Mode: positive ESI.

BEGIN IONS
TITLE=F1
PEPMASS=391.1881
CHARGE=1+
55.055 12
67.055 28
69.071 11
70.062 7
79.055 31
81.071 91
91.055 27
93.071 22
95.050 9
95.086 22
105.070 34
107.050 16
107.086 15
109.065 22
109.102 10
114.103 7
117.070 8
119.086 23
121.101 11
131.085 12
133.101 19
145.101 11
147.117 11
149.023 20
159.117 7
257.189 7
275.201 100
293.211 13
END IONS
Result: Formula C20H32O5 ([M+K]+), rings plus double bonds: 5. No structure assigned. Collision energy 27.5.

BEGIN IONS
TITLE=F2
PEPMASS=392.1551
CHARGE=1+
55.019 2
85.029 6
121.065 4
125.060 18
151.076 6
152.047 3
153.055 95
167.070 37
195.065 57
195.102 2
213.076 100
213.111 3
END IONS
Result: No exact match. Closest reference: 3-[4-methoxy-2-[(2S,3R,4S,5S,6R)-3,4,5-trihydroxy-6-(hydroxymethyl)oxan-2-yl]oxyphenyl]propanoic acid, COc1ccc(CCC(=O)O)c(OC2OC(CO)C(O)C(O)C2O)c1 ([M+NH4]+ 376.1602), shifted by +15.9949 (+O). So [M+NH4]+ of C16H22O10. Suggests an extra oxygen (hydroxylated or oxidized form). Treat the relationship as a lead only. Collision energy 27.5.

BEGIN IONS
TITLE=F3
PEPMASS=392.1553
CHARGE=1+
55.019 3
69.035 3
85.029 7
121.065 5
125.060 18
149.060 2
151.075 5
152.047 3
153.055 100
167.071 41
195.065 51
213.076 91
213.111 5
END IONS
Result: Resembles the [M+NH4]+ spectrum of 3-[4-methoxy-2-[(2S,3R,4S,5S,6R)-3,4,5-trihydroxy-6-(hydroxymethyl)oxan-2-yl]oxyphenyl]propanoic acid (COc1ccc(CCC(=O)O)c(OC2OC(CO)C(O)C(O)C2O)c1, m/z 376.1602); the precursor differs by +O. So [M+NH4]+ of C16H22O10. Likely change: an extra oxygen (hydroxylated or oxidized form). Treat the relationship as a lead only. Collision energy 27.5.

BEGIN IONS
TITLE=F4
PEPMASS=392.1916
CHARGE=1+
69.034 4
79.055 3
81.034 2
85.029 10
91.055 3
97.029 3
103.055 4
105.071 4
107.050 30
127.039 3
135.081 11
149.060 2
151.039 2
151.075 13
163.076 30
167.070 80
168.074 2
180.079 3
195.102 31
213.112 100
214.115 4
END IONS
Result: Ion C17H30NO9+, likely [M+NH4]+ of C17H26O9; structure open. Class: Organooxygen compounds. Estimated probability 0.99. Collision energy 27.5.
Ranked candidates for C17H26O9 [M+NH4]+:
  47% Dihydrosyringin, COc1cc(CCCO)cc(OC)c1OC1OC(CO)C(O)C(O)C1O
  53% something else

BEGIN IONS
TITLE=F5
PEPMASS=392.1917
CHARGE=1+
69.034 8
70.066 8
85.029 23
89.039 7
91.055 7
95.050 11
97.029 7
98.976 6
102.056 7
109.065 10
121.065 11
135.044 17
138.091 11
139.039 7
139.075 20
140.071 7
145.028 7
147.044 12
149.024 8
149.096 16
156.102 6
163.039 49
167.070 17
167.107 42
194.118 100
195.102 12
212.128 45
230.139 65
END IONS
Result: Ion formula C17H30NO9+; adduct and structure open. Estimated probability 0.99. Collision energy 27.5.

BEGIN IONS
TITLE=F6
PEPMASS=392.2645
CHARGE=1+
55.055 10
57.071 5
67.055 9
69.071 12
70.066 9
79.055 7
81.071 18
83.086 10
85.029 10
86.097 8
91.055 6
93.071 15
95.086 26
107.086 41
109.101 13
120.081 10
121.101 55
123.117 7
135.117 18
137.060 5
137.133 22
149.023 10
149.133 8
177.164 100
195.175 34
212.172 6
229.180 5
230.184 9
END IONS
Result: Ion C19H38NO7+, likely [M+NH4]+ of C19H34O7; structure open. Estimated probability 0.98. Collision energy 27.5.

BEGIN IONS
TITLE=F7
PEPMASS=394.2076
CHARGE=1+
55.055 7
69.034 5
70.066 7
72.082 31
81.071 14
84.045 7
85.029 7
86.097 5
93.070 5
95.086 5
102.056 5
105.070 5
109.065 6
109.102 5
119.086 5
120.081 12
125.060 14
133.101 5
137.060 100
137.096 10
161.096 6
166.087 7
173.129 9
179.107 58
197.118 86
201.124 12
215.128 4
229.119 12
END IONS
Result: Ion formula C17H32NO9+; adduct and structure open. Estimated probability 0.98. Collision energy 27.5.

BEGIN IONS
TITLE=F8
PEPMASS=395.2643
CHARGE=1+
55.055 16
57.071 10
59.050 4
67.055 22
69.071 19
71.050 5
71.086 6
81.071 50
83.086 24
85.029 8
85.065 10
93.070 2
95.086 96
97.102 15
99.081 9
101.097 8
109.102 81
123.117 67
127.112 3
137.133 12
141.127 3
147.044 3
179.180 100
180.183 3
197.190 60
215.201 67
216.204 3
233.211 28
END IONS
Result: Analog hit: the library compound | CC(O)CCC1C(COC2OC(CO)C(O)C(O)C2O)CC(O)CC1(C)C | [M+H]+ | delta +2.0157 | +H2. Likely C19H38O8, observed as [M+H]+. The scaffold is a hypothesis. Collision energy 27.5.

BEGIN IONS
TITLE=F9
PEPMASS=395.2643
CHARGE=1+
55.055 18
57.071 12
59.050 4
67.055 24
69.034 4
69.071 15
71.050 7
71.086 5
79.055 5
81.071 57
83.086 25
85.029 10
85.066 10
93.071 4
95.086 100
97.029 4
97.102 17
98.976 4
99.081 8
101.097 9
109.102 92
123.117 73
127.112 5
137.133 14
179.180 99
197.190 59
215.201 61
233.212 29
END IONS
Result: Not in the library, but it fragments like a known compound (CC(O)CCC1C(COC2OC(CO)C(O)C(O)C2O)CC(O)CC1(C)C) offset by +2.0157 = +H2. So [M+H]+ of C19H38O8. The formula is firmer than the structure. Collision energy 27.5.

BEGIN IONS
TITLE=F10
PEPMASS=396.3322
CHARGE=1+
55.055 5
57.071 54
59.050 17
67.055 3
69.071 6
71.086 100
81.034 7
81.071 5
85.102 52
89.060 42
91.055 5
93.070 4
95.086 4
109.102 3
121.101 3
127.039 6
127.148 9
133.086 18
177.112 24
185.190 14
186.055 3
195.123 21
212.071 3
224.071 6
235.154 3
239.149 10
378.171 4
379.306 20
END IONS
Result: Ion C20H46NO6+, likely [M+NH4]+ of C20H42O6; structure open. Class: Organooxygen compounds. Estimated probability 0.98. Collision energy 27.5.
Ranked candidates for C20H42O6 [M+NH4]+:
  11% 2-[2-[2-[2-(2-decoxyethoxy)ethoxy]ethoxy]ethoxy]ethanol, CCCCCCCCCCOCCOCCOCCOCCOCCO
  4% CCCCCCCCCOCCCOCCOCCOCCOCCO (in silico)
  3% CCCCCCC(C)CCOCCOCCOCCOCCOCCO
  82% something else

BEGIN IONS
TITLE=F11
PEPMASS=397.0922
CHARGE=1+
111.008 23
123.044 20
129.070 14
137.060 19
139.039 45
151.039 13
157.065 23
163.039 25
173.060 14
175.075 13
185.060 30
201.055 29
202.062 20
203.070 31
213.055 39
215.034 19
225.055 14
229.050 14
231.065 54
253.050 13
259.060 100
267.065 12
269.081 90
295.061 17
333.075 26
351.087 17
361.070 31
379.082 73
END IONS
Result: Ion formula C21H17O8+; adduct and structure open. Estimated probability 1.00. Collision energy 27.5.

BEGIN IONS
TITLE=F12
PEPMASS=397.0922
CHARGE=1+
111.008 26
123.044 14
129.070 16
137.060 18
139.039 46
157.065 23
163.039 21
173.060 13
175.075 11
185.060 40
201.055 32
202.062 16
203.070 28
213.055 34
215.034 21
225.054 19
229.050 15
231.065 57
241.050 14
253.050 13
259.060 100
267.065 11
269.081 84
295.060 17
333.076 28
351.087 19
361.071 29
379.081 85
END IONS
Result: Ion formula C21H17O8+; adduct and structure open. Estimated probability 1.00. Collision energy 27.5.

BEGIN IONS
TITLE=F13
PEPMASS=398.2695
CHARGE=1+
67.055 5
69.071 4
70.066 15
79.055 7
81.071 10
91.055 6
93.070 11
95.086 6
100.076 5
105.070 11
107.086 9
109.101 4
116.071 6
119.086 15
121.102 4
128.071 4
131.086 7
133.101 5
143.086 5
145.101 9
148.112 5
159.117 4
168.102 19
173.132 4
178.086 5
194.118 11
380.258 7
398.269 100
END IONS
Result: Ion formula C25H36NO3+; adduct and structure open. Estimated probability 0.99. Collision energy 27.5.

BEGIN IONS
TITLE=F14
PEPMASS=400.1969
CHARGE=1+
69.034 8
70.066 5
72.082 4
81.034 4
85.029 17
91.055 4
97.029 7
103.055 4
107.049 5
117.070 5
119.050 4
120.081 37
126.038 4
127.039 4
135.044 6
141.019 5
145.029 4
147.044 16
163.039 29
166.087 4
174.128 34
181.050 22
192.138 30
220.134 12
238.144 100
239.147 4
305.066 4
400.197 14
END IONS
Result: Ion C19H30NO8+, likely [M+H]+ of C19H29NO8; structure open. Estimated probability 0.96. Collision energy 27.5.

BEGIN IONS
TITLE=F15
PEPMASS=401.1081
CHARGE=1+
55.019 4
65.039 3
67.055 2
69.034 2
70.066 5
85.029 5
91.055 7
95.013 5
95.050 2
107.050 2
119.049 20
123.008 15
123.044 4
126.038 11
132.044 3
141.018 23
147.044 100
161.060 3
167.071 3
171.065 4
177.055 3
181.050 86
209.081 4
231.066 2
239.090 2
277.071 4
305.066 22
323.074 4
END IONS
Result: Ion C17H21O11+, likely [M+H]+ of C17H20O11; structure open. Estimated probability 0.90. Collision energy 27.5.

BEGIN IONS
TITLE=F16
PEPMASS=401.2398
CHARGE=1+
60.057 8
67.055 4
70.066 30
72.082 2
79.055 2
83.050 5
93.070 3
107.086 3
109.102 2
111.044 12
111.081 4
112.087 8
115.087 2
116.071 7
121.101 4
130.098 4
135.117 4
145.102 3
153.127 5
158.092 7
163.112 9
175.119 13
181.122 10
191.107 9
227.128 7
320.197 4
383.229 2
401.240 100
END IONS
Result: Ion C18H33N4O6+, likely [M+H]+ of C18H32N4O6; structure open. Class: Carboxylic acids and derivatives. Estimated probability 0.96. Collision energy 27.5.

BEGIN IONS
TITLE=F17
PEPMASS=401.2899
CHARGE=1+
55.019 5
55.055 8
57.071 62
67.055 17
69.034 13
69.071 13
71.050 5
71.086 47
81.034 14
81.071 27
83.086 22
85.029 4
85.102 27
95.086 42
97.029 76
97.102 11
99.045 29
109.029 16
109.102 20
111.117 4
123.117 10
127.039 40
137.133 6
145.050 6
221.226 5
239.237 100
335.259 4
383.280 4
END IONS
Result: Ion formula C22H41O6+; adduct and structure open. Estimated probability 1.00. Collision energy 27.5.

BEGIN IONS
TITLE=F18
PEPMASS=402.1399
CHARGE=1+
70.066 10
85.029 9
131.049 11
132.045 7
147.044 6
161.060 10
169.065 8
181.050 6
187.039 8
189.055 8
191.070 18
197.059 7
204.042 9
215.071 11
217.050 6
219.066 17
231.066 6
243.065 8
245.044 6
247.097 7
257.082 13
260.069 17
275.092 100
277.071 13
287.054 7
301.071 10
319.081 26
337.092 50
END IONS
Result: Ion formula C17H24NO10+; adduct and structure open. Estimated probability 0.99. Collision energy 27.5.

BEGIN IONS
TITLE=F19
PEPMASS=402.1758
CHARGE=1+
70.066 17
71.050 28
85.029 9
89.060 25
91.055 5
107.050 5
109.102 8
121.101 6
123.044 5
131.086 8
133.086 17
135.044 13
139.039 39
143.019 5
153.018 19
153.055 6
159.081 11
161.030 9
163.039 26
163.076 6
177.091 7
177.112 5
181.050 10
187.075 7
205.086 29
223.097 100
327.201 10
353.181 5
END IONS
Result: Ion C18H28NO9+, likely [M+NH4]+ of C18H24O9; structure open. Estimated probability 0.94. Collision energy 27.5.

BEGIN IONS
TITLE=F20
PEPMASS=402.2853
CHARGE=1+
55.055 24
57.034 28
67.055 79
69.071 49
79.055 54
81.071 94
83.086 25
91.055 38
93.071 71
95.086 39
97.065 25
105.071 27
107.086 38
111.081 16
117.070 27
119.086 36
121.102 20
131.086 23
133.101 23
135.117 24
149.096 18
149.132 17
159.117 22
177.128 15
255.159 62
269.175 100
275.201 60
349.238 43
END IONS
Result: Ion C21H40NO6+, likely [M+NH4]+ of C21H36O6; structure open. Estimated probability 1.00. Collision energy 27.5.

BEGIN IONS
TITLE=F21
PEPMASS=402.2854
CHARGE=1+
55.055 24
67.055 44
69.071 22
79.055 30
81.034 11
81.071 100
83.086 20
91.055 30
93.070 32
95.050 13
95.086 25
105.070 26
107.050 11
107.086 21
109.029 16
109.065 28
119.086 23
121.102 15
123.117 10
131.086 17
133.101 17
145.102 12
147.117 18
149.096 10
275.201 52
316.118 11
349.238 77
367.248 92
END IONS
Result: Ion C21H40NO6+, likely [M+NH4]+ of C21H36O6; structure open. Estimated probability 0.97. Collision energy 27.5.

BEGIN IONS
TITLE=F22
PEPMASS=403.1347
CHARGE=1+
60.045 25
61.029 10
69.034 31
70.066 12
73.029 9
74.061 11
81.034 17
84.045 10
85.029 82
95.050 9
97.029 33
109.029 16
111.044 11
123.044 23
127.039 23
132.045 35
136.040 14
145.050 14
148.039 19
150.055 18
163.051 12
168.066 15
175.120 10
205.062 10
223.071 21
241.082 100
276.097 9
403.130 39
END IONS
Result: Ion formula C16H23N2O10+; adduct and structure open. Estimated probability 0.99. Collision energy 27.5.

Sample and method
Organism listed for the study: Macadamia ternifolia
Mass spectrometer: Q Exactive
Study: Reference metabolome of Macadamia ternifolia, several tissues, redundant spectra removed
